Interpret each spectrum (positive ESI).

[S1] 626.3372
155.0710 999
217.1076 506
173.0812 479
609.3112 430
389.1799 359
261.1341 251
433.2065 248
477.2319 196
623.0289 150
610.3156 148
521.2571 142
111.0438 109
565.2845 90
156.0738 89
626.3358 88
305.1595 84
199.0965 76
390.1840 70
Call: Ion C28H52NO14+, likely [M+NH4]+ of C28H48O14; structure open. Elutes at 4.8 min.
Peak formulas, by exact mass: 111.0438: C6H7O2+; 155.0710: C8H11O3+; 173.0812: C8H13O4+; 199.0965: C10H15O4+; 217.1076: C10H17O5+; 261.1341: C12H21O6+; 305.1595: C14H25O7+; 389.1799: C18H29O9+; 433.2065: C20H33O10+; 477.2319: C22H37O11+; 521.2571: C24H41O12+; 565.2845: C26H45O13+; 609.3112: C28H49O14+; 626.3358: C28H52NO14+ (precursor)

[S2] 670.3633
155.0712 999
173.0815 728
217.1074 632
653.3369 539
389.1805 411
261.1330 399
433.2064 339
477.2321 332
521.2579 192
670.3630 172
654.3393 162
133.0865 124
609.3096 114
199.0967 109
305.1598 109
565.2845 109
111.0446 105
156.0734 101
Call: Ion C30H56NO15+, likely [M+NH4]+ of C30H52O15; structure open. Elutes at 4.9 min.
Peak formulas, by exact mass: 111.0446: C6H7O2+; 133.0865: C6H13O3+; 155.0712: C8H11O3+; 173.0815: C8H13O4+; 199.0967: C10H15O4+; 217.1074: C10H17O5+; 261.1330: C12H21O6+; 305.1598: C14H25O7+; 389.1805: C18H29O9+; 433.2064: C20H33O10+; 477.2321: C22H37O11+; 521.2579: C24H41O12+; 565.2845: C26H45O13+; 609.3096: C28H49O14+; 653.3369: C30H53O15+; 670.3630: C30H56NO15+ (precursor)

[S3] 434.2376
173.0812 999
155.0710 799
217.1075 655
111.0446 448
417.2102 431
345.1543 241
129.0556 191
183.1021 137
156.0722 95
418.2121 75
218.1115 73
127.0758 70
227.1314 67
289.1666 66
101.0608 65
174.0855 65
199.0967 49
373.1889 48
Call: Ion C20H36NO9+, likely [M+NH4]+ of C20H32O9; structure open. Elutes at 5.2 min.
Peak formulas, by exact mass: 101.0608: C5H9O2+; 111.0446: C6H7O2+; 127.0758: C7H11O2+; 129.0556: C6H9O3+; 155.0710: C8H11O3+; 173.0812: C8H13O4+; 183.1021: C10H15O3+; 199.0967: C10H15O4+; 217.1075: C10H17O5+; 289.1666: C14H25O6+; 345.1543: C16H25O8+; 373.1889: C18H29O8+; 417.2102: C20H33O9+
Structure candidates for C20H32O9 [M+NH4]+, most likely first: 0.15 O=C1CCCCC(=O)OCCOCCOC(=O)CCCCC(=O)OCCCCO1 (in silico); 0.85 none of these

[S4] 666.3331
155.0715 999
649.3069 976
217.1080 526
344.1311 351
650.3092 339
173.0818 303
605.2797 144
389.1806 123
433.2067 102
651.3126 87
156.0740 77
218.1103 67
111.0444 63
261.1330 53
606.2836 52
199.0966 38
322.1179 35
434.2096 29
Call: Ion formula C30H52NO15+; adduct and structure open. Elutes at 5.4 min.
Peak formulas, by exact mass: 111.0444: C6H7O2+; 155.0715: C8H11O3+; 173.0818: C8H13O4+; 217.1080: C10H17O5+; 261.1330: C12H21O6+; 389.1806: C18H29O9+; 433.2067: C20H33O10+; 605.2797: C28H45O14+; 649.3069: C30H49O15+

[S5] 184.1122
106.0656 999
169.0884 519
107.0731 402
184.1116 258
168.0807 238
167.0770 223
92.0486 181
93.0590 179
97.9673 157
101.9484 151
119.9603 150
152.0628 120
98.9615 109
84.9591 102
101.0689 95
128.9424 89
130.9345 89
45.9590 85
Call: Ion C13H14N+, likely [M+H]+ of C13H13N; structure open. Elutes at 6.5 min.
Peak formulas, by exact mass: 92.0486: C6H6N+; 106.0656: C7H8N+; 168.0807: C12H10N+; 184.1116: C13H14N+ (precursor)
Structure candidates, most likely first: 0.31 3-Methyl-N-phenylaniline, Cc1cccc(Nc2ccccc2)c1 as [M+H]+; 0.13 4-methyl-N-phenylaniline, Cc1ccc(Nc2ccccc2)cc1 as [M+H]+; 0.11 3,5-dimethyl-1-phenylpyridin-1-ium, Cc1cc(C)c[n+](-c2ccccc2)c1 as [M]+; 0.45 none of these

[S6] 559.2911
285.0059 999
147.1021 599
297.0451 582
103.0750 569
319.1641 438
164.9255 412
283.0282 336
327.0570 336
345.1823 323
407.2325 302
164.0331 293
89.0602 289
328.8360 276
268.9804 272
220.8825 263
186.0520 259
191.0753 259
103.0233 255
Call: No annotation. Elutes at 7.3 min.

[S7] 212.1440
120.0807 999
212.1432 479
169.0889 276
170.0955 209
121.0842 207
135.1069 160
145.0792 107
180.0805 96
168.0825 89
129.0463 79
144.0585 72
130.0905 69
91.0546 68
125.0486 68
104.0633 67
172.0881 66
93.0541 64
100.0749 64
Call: Ion C15H18N+, likely [M+H]+ of C15H17N; structure open. Elutes at 10.1 min.
Peak formulas, by exact mass: 91.0546: C7H7+; 120.0807: C8H10N+; 168.0825: C12H10N+; 170.0955: C12H12N+; 212.1432: C15H18N+ (precursor)
Structure candidates for C15H17N [M+H]+, most likely first: 0.19 N-phenyl-4-propan-2-ylaniline, CC(C)c1ccc(Nc2ccccc2)cc1; 0.03 N-phenyl-3-propan-2-ylaniline, CC(C)c1cccc(Nc2ccccc2)c1; 0.78 none of these

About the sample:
Mass spectrometer: maXis
Run type: blank
Method: C18 reversed phase, positive mode, LC-MS/MS, maXis Impact
Project: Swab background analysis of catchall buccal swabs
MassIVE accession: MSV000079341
